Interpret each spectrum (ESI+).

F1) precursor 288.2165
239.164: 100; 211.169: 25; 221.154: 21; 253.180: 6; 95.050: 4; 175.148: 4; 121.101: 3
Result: Ion formula C15H30NO4+; adduct and structure open. Estimated probability 1.00. RT = 526 s.
Peaks: 253.180 C15H25O3+ (loss of H2O + NH3); 239.164 C14H23O3+ (loss of CH7NO); 221.154 C14H21O2+ (loss of CH9NO2); 211.169 C13H23O2+ (loss of C2H7NO2)

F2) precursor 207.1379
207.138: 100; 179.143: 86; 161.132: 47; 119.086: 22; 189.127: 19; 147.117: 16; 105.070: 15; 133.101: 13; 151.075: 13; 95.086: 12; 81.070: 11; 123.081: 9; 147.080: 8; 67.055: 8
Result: Ion formula C13H19O2+; adduct and structure open. Estimated probability 1.00. RT = 526 s.
Peaks: 207.138 C13H19O2+ (precursor); 189.127 C13H17O+ (loss of H2O); 179.143 C12H19O+ (loss of CO); 161.132 C12H17+ (loss of CH2O2); 151.075 C9H11O2+ (loss of C4H8); 147.117 C11H15+ (loss of C2H4O2); 147.080 C10H11O+ (loss of C3H8O); 133.101 C10H13+ (loss of C3H6O2); 123.081 C8H11O+ (loss of C5H8O); 119.086 C9H11+ (loss of C4H8O2); 105.070 C8H9+; 95.086 C7H11+; 81.070 C6H9+; 67.055 C5H7+

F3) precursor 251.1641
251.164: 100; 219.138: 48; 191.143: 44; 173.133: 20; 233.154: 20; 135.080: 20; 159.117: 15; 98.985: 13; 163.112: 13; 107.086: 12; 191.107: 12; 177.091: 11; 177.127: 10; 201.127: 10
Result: Level 3: related to the [M+H]+ ion of a known compound, CC(C(=O)O)=C1CCC2(C)CCC(=O)C(C)C2C1=O, with +H2 -O (-13.9793 Da). Ion C15H23O3+, neutral C15H22O3. Suggests a carbonyl reduced to CH2. The scaffold is a hypothesis. RT = 527 s.
Peaks: 251.164 C15H23O3+ (precursor); 233.154 C15H21O2+ (loss of H2O); 219.138 C14H19O2+ (loss of CH4O); 201.127 C14H17O+ (loss of CH6O2); 191.143 C13H19O+ (loss of C2H4O2); 191.107 C12H15O2+ (loss of C3H8O); 177.127 C12H17O+ (loss of C3H6O2); 177.091 C11H13O2+ (loss of C4H10O); 173.133 C13H17+ (loss of C2H6O3); 163.112 C11H15O+ (loss of C4H8O2); 159.117 C12H15+ (loss of C3H8O3); 135.080 C9H11O+; 107.086 C8H11+

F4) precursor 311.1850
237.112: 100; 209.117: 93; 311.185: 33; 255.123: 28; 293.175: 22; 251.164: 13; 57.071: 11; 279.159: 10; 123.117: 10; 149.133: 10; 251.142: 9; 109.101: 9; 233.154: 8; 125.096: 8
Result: Ion formula C17H27O5+; adduct and structure open. Estimated probability 0.94. RT = 528 s.
Peaks: 311.185 C17H27O5+ (precursor); 293.175 C17H25O4+ (loss of H2O); 279.159 C16H23O4+ (loss of CH4O); 255.123 C13H19O5+ (loss of C4H8); 251.164 C15H23O3+ (loss of C2H4O2); 237.112 C13H17O4+ (loss of C4H10O); 233.154 C15H21O2+ (loss of C2H6O3); 209.117 C12H17O3+; 149.133 C11H17+; 125.096 C8H13O+; 123.117 C9H15+; 109.101 C8H13+; 57.071 C4H9+

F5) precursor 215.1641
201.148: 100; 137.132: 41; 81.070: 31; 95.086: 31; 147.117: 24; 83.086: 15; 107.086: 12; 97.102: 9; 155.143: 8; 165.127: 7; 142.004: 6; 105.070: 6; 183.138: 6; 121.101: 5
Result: Likely formula C12H22O3 ([M+H]+, ion C12H23O3+). Estimated probability 0.99. RT = 528 s.
Peaks: 201.148 C11H21O3+ (loss of CH2); 183.138 C11H19O2+ (loss of CH4O); 165.127 C11H17O+ (loss of CH6O2); 155.143 C10H19O+ (loss of C2H4O2); 147.117 C11H15+ (loss of CH8O3); 137.132 C10H17+ (loss of C2H6O3); 121.101 C9H13+ (loss of C3H10O3); 107.086 C8H11+; 105.070 C8H9+; 97.102 C7H13+; 95.086 C7H11+; 83.086 C6H11+; 81.070 C6H9+

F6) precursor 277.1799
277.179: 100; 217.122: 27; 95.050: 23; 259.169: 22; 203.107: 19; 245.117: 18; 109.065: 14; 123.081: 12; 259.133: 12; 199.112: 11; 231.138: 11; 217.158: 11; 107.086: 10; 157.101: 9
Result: Ion formula C17H25O3+; adduct and structure open. Estimated probability 0.99. RT = 529 s.
Peaks: 277.179 C17H25O3+ (precursor); 259.169 C17H23O2+ (loss of H2O); 231.138 C15H19O2+ (loss of C2H6O); 217.158 C15H21O+ (loss of C2H4O2); 217.122 C14H17O2+ (loss of C3H8O); 203.107 C13H15O2+ (loss of C4H10O); 199.112 C14H15O+ (loss of C3H10O2); 157.101 C12H13+; 123.081 C8H11O+; 109.065 C7H9O+; 107.086 C8H11+; 95.050 C6H7O+

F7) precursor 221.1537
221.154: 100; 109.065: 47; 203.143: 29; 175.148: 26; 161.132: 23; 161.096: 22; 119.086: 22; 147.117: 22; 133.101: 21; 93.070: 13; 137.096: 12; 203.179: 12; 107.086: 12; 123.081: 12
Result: Ion formula C14H21O2+; adduct and structure open. Estimated probability 0.99. RT = 530 s.
Peaks: 221.154 C14H21O2+ (precursor); 203.143 C14H19O+ (loss of H2O); 175.148 C13H19+ (loss of CH2O2); 161.132 C12H17+ (loss of C2H4O2); 161.096 C11H13O+ (loss of C3H8O); 147.117 C11H15+ (loss of C3H6O2); 137.096 C9H13O+ (loss of C5H8O); 133.101 C10H13+ (loss of C4H8O2); 123.081 C8H11O+ (loss of C6H10O); 119.086 C9H11+; 109.065 C7H9O+; 107.086 C8H11+; 93.070 C7H9+

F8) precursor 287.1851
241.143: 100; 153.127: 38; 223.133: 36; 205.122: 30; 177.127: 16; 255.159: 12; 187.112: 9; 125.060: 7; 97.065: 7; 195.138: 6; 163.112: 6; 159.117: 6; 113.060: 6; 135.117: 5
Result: Likely formula C15H26O5 ([M+H]+, ion C15H27O5+). Estimated probability 0.99. RT = 530 s.
Peaks: 255.159 C14H23O4+ (loss of CH4O); 241.143 C13H21O4+ (loss of C2H6O); 223.133 C13H19O3+ (loss of C2H8O2); 205.122 C13H17O2+ (loss of C2H10O3); 195.138 C12H19O2+ (loss of C3H8O3); 187.112 C13H15O+; 177.127 C12H17O+; 159.117 C12H15+; 153.127 C10H17O+; 135.117 C10H15+; 125.060 C7H9O2+; 113.060 C6H9O2+; 97.065 C6H9O+

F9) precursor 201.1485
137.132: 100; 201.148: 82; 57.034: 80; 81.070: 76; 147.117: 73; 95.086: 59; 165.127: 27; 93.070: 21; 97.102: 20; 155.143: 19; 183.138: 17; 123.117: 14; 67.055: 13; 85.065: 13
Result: Ion formula C11H21O3+; adduct and structure open. May be an in-source fragment. Estimated probability 1.00. RT = 534 s.
Peaks: 201.148 C11H21O3+ (precursor); 183.138 C11H19O2+ (loss of H2O); 165.127 C11H17O+ (loss of 2 H2O); 155.143 C10H19O+ (loss of CH2O2); 147.117 C11H15+ (loss of 3 H2O); 137.132 C10H17+ (loss of CH2O2 + H2O); 123.117 C9H15+ (loss of C2H6O3); 97.102 C7H13+; 95.086 C7H11+; 93.070 C7H9+; 85.065 C5H9O+; 81.070 C6H9+; 67.055 C5H7+; 57.034 C3H5O+

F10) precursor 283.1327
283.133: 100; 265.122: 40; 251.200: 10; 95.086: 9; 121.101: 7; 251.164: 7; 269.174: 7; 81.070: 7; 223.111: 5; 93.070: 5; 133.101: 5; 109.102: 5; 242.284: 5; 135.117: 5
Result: Ion formula C18H19O3+; adduct and structure open. Estimated probability 1.00. RT = 535 s.
Peaks: 283.133 C18H19O3+ (precursor); 265.122 C18H17O2+ (loss of H2O); 223.111 C16H15O+ (loss of C2H4O2); 135.117 C10H15+; 133.101 C10H13+; 121.101 C9H13+; 109.102 C8H13+; 95.086 C7H11+; 93.070 C7H9+; 81.070 C6H9+

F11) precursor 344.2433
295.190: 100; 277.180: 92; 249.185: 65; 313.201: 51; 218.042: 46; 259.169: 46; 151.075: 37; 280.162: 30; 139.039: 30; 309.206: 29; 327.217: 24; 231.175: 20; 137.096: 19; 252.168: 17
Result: Ion formula C18H34NO5+; adduct and structure open. Estimated probability 1.00. RT = 535 s.
Peaks: 327.217 C18H31O5+ (loss of NH3); 313.201 C17H29O5+ (loss of CH5N); 309.206 C18H29O4+ (loss of H2O + NH3); 295.190 C17H27O4+ (loss of CH7NO); 277.180 C17H25O3+ (loss of CH9NO2); 259.169 C17H23O2+ (loss of CH11NO3); 249.185 C16H25O2+ (loss of C2H9NO3); 231.175 C16H23O+; 151.075 C9H11O2+; 139.039 C7H7O3+; 137.096 C9H13O+

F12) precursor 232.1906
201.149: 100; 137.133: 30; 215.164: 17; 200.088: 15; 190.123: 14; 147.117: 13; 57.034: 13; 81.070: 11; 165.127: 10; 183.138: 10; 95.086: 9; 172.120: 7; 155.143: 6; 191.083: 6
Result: Likely formula C12H22O3 ([M+NH4]+, ion C12H26NO3+). Likely class: Fatty Acyls. Estimated probability 0.94. RT = 536 s.
Possible structures for C12H22O3 [M+NH4]+ (probability): Methyl 10-oxoundecanoate, COC(=O)CCCCCCCCC(C)=O (12%); none of these (88%)
Peaks: 215.164 C12H23O3+ (loss of NH3); 201.149 C11H21O3+ (loss of CH5N); 183.138 C11H19O2+ (loss of CH7NO); 165.127 C11H17O+ (loss of CH9NO2); 155.143 C10H19O+ (loss of C2H7NO2); 147.117 C11H15+ (loss of CH11NO3); 137.133 C10H17+ (loss of C2H9NO3); 95.086 C7H11+; 81.070 C6H9+; 57.034 C3H5O+

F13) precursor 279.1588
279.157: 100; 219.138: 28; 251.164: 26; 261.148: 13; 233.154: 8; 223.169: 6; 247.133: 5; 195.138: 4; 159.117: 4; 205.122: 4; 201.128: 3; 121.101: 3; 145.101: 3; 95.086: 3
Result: No annotation. RT = 536 s

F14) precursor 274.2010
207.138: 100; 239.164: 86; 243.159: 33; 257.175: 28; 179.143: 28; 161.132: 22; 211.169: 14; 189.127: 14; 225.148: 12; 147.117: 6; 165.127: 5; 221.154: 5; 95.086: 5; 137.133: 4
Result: Ion formula C14H28NO4+; adduct and structure open. Estimated probability 1.00. RT = 537 s.
Peaks: 257.175 C14H25O4+ (loss of NH3); 243.159 C13H23O4+ (loss of CH5N); 239.164 C14H23O3+ (loss of H2O + NH3); 225.148 C13H21O3+ (loss of CH7NO); 221.154 C14H21O2+ (loss of 2 H2O + NH3); 211.169 C13H23O2+ (loss of CH5NO2); 207.138 C13H19O2+ (loss of CH9NO2); 189.127 C13H17O+ (loss of CH11NO3); 179.143 C12H19O+ (loss of C2H9NO3); 165.127 C11H17O+; 161.132 C12H17+; 147.117 C11H15+; 95.086 C7H11+

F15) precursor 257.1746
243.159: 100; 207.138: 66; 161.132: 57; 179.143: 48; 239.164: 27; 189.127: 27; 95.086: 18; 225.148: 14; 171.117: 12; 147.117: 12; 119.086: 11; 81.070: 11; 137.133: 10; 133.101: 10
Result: Ion formula C14H25O4+; adduct and structure open. Estimated probability 1.00. Co-elutes with F14, which gives this ion as a fragment: possibly formed in the source. RT = 537 s.
Peaks: 243.159 C13H23O4+ (loss of CH2); 239.164 C14H23O3+ (loss of H2O); 225.148 C13H21O3+ (loss of CH4O); 207.138 C13H19O2+ (loss of CH6O2); 189.127 C13H17O+ (loss of CH8O3); 179.143 C12H19O+ (loss of C2H6O3); 171.117 C13H15+ (loss of CH10O4); 161.132 C12H17+ (loss of C2H8O4); 147.117 C11H15+; 137.133 C10H17+; 133.101 C10H13+; 119.086 C9H11+; 95.086 C7H11+; 81.070 C6H9+

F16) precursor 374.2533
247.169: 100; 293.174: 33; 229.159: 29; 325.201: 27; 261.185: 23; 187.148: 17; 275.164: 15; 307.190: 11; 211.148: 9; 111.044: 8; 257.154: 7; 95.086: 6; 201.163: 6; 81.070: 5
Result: Likely formula C19H32O6 ([M+NH4]+, ion C19H36NO6+). Estimated probability 0.99. RT = 538 s.
Peaks: 325.201 C18H29O5+ (loss of CH7NO); 307.190 C18H27O4+ (loss of CH9NO2); 275.164 C17H23O3+ (loss of C2H13NO3); 261.185 C17H25O2+; 257.154 C17H21O2+; 247.169 C16H23O2+; 229.159 C16H21O+; 211.148 C16H19+; 201.163 C15H21+; 187.148 C14H19+; 111.044 C6H7O2+; 95.086 C7H11+; 81.070 C6H9+

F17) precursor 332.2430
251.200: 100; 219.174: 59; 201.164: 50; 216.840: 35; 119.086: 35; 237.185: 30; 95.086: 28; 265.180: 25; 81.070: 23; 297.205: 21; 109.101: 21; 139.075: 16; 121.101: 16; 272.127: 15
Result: Likely formula C17H30O5 ([M+NH4]+, ion C17H34NO5+). Estimated probability 0.96. RT = 538 s.
Peaks: 265.180 C16H25O3+ (loss of CH9NO2); 251.200 C16H27O2+ (loss of CH7NO3); 237.185 C15H25O2+ (loss of C2H9NO3); 219.174 C15H23O+; 201.164 C15H21+; 139.075 C8H11O2+; 121.101 C9H13+; 119.086 C9H11+; 109.101 C8H13+; 95.086 C7H11+; 81.070 C6H9+

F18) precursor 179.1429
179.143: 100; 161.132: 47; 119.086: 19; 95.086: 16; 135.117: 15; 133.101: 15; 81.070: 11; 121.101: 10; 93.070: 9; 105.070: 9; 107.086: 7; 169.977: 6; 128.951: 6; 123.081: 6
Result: Ion formula C12H19O+; adduct and structure open. Estimated probability 1.00. Possibly an in-source product of F14. RT = 539 s.
Peaks: 179.143 C12H19O+ (precursor); 161.132 C12H17+ (loss of H2O); 135.117 C10H15+ (loss of C2H4O); 133.101 C10H13+ (loss of C2H6O); 123.081 C8H11O+ (loss of C4H8); 121.101 C9H13+ (loss of C3H6O); 119.086 C9H11+ (loss of C3H8O); 107.086 C8H11+ (loss of C4H8O); 105.070 C8H9+ (loss of C4H10O); 95.086 C7H11+ (loss of C5H8O); 93.070 C7H9+ (loss of C5H10O); 81.070 C6H9+ (loss of C6H10O)

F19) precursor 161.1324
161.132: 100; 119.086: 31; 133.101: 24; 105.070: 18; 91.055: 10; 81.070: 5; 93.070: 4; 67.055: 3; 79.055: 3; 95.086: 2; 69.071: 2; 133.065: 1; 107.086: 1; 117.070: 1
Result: Ion formula C12H17+; adduct and structure open. Estimated probability 0.99. Co-elutes with F14, which gives this ion as a fragment: possibly formed in the source. RT = 539 s.
Peaks: 161.132 C12H17+ (precursor); 133.101 C10H13+ (loss of C2H4); 119.086 C9H11+ (loss of C3H6); 105.070 C8H9+ (loss of C4H8); 95.086 C7H11+ (loss of C5H6); 93.070 C7H9+ (loss of C5H8); 91.055 C7H7+ (loss of C5H10); 81.070 C6H9+ (loss of C6H8); 79.055 C6H7+ (loss of C6H10); 69.071 C5H9+ (loss of C7H8); 67.055 C5H7+ (loss of C7H10)

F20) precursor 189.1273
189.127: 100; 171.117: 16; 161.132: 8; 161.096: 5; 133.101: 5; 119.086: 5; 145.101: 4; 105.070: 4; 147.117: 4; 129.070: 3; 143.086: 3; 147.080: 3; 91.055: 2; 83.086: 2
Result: Ion formula C13H17O+; adduct and structure open. Estimated probability 1.00. May be an in-source fragment of F15. RT = 539 s.
Peaks: 189.127 C13H17O+ (precursor); 171.117 C13H15+ (loss of H2O); 161.132 C12H17+ (loss of CO); 161.096 C11H13O+ (loss of C2H4); 147.117 C11H15+ (loss of C2H2O); 147.080 C10H11O+ (loss of C3H6); 145.101 C11H13+ (loss of C2H4O); 143.086 C11H11+ (loss of C2H6O); 133.101 C10H13+ (loss of C3H4O); 129.070 C10H9+ (loss of C3H8O); 119.086 C9H11+ (loss of C4H6O); 105.070 C8H9+ (loss of C5H8O); 91.055 C7H7+ (loss of C6H10O); 83.086 C6H11+

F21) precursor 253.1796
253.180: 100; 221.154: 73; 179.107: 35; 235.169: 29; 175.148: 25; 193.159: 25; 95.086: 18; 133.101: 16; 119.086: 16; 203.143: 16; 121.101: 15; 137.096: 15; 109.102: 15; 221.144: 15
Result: Ion formula C15H25O3+; adduct and structure open. Estimated probability 1.00. RT = 540 s.
Peaks: 253.180 C15H25O3+ (precursor); 235.169 C15H23O2+ (loss of H2O); 221.154 C14H21O2+ (loss of CH4O); 203.143 C14H19O+ (loss of CH6O2); 193.159 C13H21O+ (loss of C2H4O2); 179.107 C11H15O2+ (loss of C4H10O); 175.148 C13H19+ (loss of C2H6O3); 137.096 C9H13O+; 133.101 C10H13+; 121.101 C9H13+; 119.086 C9H11+; 109.102 C8H13+; 95.086 C7H11+

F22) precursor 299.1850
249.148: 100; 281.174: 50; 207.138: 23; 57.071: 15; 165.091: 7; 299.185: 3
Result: Likely formula C16H26O5 ([M+H]+, ion C16H27O5+). Estimated probability 0.97. RT = 541 s.
Peaks: 299.185 C16H27O5+ (precursor); 281.174 C16H25O4+ (loss of H2O); 249.148 C15H21O3+ (loss of CH6O2); 207.138 C13H19O2+ (loss of C3H8O3); 165.091 C10H13O2+; 57.071 C4H9+

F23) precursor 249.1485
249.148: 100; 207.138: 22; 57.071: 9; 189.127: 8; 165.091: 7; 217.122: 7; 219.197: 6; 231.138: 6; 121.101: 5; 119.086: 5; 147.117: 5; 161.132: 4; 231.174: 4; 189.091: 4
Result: Ion formula C15H21O3+; adduct and structure open. Estimated probability 1.00. Possibly an in-source product of F22. RT = 542 s.
Peaks: 249.148 C15H21O3+ (precursor); 231.138 C15H19O2+ (loss of H2O); 217.122 C14H17O2+ (loss of CH4O); 207.138 C13H19O2+ (loss of C2H2O); 189.127 C13H17O+ (loss of C2H4O2); 189.091 C12H13O2+ (loss of C3H8O); 165.091 C10H13O2+ (loss of C5H8O); 161.132 C12H17+ (loss of C3H4O3); 147.117 C11H15+; 121.101 C9H13+; 119.086 C9H11+; 57.071 C4H9+

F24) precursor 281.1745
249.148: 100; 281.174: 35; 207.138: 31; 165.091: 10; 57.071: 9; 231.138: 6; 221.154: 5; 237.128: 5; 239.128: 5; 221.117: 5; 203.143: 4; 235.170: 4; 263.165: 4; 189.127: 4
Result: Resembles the [M+H]+ spectrum of Methyl jasmonate (CCC=CCC1C(=O)CCC1CC(=O)OC, m/z 225.1485); the precursor differs by +C3H4O. That gives C16H24O4 ([M+H]+). The scaffold is a hypothesis. May be an in-source fragment of F22. RT = 543 s.
Peaks: 281.174 C16H25O4+ (precursor); 263.165 C16H23O3+ (loss of H2O); 249.148 C15H21O3+ (loss of CH4O); 231.138 C15H19O2+ (loss of CH6O2); 221.154 C14H21O2+ (loss of C2H4O2); 221.117 C13H17O3+ (loss of C3H8O); 207.138 C13H19O2+ (loss of C3H6O2); 203.143 C14H19O+ (loss of C2H6O3); 189.127 C13H17O+ (loss of C3H8O3); 165.091 C10H13O2+; 57.071 C4H9+

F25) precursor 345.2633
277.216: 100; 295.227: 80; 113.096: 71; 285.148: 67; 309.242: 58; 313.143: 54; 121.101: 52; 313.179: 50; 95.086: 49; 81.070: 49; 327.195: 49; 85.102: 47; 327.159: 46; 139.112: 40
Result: Likely formula C19H36O5 ([M+H]+, ion C19H37O5+). Estimated probability 0.95. RT = 543 s.
Peaks: 309.242 C19H33O3+ (loss of 2 H2O); 295.227 C18H31O3+ (loss of CH6O2); 277.216 C18H29O2+ (loss of CH8O3); 139.112 C9H15O+; 121.101 C9H13+; 113.096 C7H13O+; 95.086 C7H11+; 85.102 C6H13+; 81.070 C6H9+

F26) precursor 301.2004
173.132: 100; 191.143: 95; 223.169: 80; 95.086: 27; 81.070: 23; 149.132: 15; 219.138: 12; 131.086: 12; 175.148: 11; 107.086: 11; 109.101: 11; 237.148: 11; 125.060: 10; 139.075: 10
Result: Likely formula C16H28O5 ([M+H]+, ion C16H29O5+). Estimated probability 0.96. RT = 545 s.
Peaks: 237.148 C14H21O3+ (loss of C2H8O2); 223.169 C14H23O2+ (loss of C2H6O3); 219.138 C14H19O2+ (loss of C2H10O3); 191.143 C13H19O+; 175.148 C13H19+; 173.132 C13H17+; 149.132 C11H17+; 139.075 C8H11O2+; 131.086 C10H11+; 125.060 C7H9O2+; 109.101 C8H13+; 107.086 C8H11+; 95.086 C7H11+; 81.070 C6H9+

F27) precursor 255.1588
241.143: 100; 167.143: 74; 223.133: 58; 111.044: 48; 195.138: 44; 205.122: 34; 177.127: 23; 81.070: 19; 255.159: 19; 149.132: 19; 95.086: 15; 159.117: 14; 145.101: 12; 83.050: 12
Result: Ion formula C14H23O4+; adduct and structure open. May be an in-source fragment. Estimated probability 1.00. RT = 545 s.
Peaks: 255.159 C14H23O4+ (precursor); 241.143 C13H21O4+ (loss of CH2); 223.133 C13H19O3+ (loss of CH4O); 205.122 C13H17O2+ (loss of CH6O2); 195.138 C12H19O2+ (loss of C2H4O2); 177.127 C12H17O+ (loss of C2H6O3); 167.143 C11H19O+ (loss of C3H4O3); 159.117 C12H15+ (loss of C2H8O4); 149.132 C11H17+; 145.101 C11H13+; 111.044 C6H7O2+; 95.086 C7H11+; 83.050 C5H7O+; 81.070 C6H9+

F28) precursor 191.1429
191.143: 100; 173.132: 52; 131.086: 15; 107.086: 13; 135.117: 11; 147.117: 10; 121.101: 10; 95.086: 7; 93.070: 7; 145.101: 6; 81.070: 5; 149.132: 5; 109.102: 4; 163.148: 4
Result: Ion formula C13H19O+; adduct and structure open. Estimated probability 1.00. May be an in-source fragment of F26. RT = 546 s.
Peaks: 191.143 C13H19O+ (precursor); 173.132 C13H17+ (loss of H2O); 163.148 C12H19+ (loss of CO); 149.132 C11H17+ (loss of C2H2O); 147.117 C11H15+ (loss of C2H4O); 145.101 C11H13+ (loss of C2H6O); 135.117 C10H15+ (loss of C3H4O); 131.086 C10H11+ (loss of C3H8O); 121.101 C9H13+ (loss of C4H6O); 109.102 C8H13+ (loss of C5H6O); 107.086 C8H11+ (loss of C5H8O); 95.086 C7H11+ (loss of C6H8O); 93.070 C7H9+ (loss of C6H10O); 81.070 C6H9+

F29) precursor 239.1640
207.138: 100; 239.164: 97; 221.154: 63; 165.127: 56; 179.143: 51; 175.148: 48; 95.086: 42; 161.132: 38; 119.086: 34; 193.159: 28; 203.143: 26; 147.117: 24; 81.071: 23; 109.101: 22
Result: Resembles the [M+H]+ spectrum of Methyl jasmonate (CCC=CCC1C(=O)CCC1CC(=O)OC, m/z 225.1485); the precursor differs by +CH2. That gives C14H22O3 ([M+H]+). Probably one more CH2 (methylated form or homolog); the site is not known. The formula is firmer than the structure. RT = 548 s.
Peaks: 239.164 C14H23O3+ (precursor); 221.154 C14H21O2+ (loss of H2O); 207.138 C13H19O2+ (loss of CH4O); 203.143 C14H19O+ (loss of 2 H2O); 179.143 C12H19O+ (loss of C2H4O2); 175.148 C13H19+ (loss of CH2O2 + H2O); 165.127 C11H17O+ (loss of C3H6O2); 161.132 C12H17+ (loss of C2H6O3); 147.117 C11H15+ (loss of C3H8O3); 119.086 C9H11+; 109.101 C8H13+; 95.086 C7H11+; 81.071 C6H9+

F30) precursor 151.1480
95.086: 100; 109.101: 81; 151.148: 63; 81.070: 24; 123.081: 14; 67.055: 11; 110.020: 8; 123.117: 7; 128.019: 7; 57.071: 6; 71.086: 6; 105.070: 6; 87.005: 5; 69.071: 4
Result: Ion formula C11H19+; adduct and structure open. Estimated probability 1.00. RT = 548 s.
Peaks: 151.148 C11H19+ (precursor); 123.117 C9H15+ (loss of C2H4); 109.101 C8H13+ (loss of C3H6); 95.086 C7H11+ (loss of C4H8); 81.070 C6H9+ (loss of C5H10); 71.086 C5H11+ (loss of C6H8); 69.071 C5H9+ (loss of C6H10); 67.055 C5H7+ (loss of C6H12); 57.071 C4H9+ (loss of C7H10)

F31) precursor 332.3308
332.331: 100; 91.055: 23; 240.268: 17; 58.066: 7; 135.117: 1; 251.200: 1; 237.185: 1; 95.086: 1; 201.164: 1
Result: [M]+ of C23H42N: Benzyl-dimethyl-tetradecylammonium, CCCCCCCCCCCCCC[N+](C)(C)Cc1ccccc1, or an isomer much like it. Likely class: Benzene and substituted derivatives. Estimated probability 0.95. RT = 549 s.
Possible structures for C23H42N [M]+ (probability): Benzyl-dimethyl-tetradecylammonium, CCCCCCCCCCCCCC[N+](C)(C)Cc1ccccc1 (95%); none of these (5%)
Peaks: 332.331 C23H42N+ (precursor); 240.268 C16H34N+ (loss of C7H8); 135.117 C10H15+; 91.055 C7H7+; 58.066 C3H8N+

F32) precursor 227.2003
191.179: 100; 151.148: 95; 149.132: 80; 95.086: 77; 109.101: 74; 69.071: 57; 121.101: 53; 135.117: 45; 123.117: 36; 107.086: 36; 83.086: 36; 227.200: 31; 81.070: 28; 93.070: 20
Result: Likely formula C14H26O2 ([M+H]+, ion C14H27O2+). Estimated probability 0.96. RT = 549 s.
Peaks: 227.200 C14H27O2+ (precursor); 191.179 C14H23+ (loss of 2 H2O); 151.148 C11H19+ (loss of C3H8O2); 149.132 C11H17+ (loss of C3H10O2); 123.117 C9H15+; 121.101 C9H13+; 109.101 C8H13+; 107.086 C8H11+; 95.086 C7H11+; 93.070 C7H9+; 83.086 C6H11+; 81.070 C6H9+; 69.071 C5H9+

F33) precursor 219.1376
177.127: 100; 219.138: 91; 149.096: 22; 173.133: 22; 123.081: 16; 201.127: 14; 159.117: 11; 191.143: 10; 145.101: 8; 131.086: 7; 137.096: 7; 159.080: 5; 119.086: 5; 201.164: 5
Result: Ion formula C14H19O2+; adduct and structure open. Estimated probability 1.00. RT = 550 s.
Peaks: 219.138 C14H19O2+ (precursor); 201.127 C14H17O+ (loss of H2O); 191.143 C13H19O+ (loss of CO); 177.127 C12H17O+ (loss of C2H2O); 173.133 C13H17+ (loss of CH2O2); 159.117 C12H15+ (loss of C2H4O2); 159.080 C11H11O+ (loss of C3H8O); 149.096 C10H13O+ (loss of C4H6O); 145.101 C11H13+ (loss of C3H6O2); 137.096 C9H13O+ (loss of C5H6O); 131.086 C10H11+ (loss of C4H8O2); 123.081 C8H11O+ (loss of C6H8O); 119.086 C9H11+

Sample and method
Study organism: Synechococcus and Environmental
Mass spectrometer: Q-Exactive HF
Preparation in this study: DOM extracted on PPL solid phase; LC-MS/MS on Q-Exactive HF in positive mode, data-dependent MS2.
Study design: An interlaboratory comparison of dissolved organic matter (DOM) samples analysed by LC-MS/MS in one lab. Samples include environmental and Synechococcus-derived DOM extracts, with dilution or mixing series, plus blanks and a QC mix.
Method: Q-Exactive HF, positive mode, MS2
Data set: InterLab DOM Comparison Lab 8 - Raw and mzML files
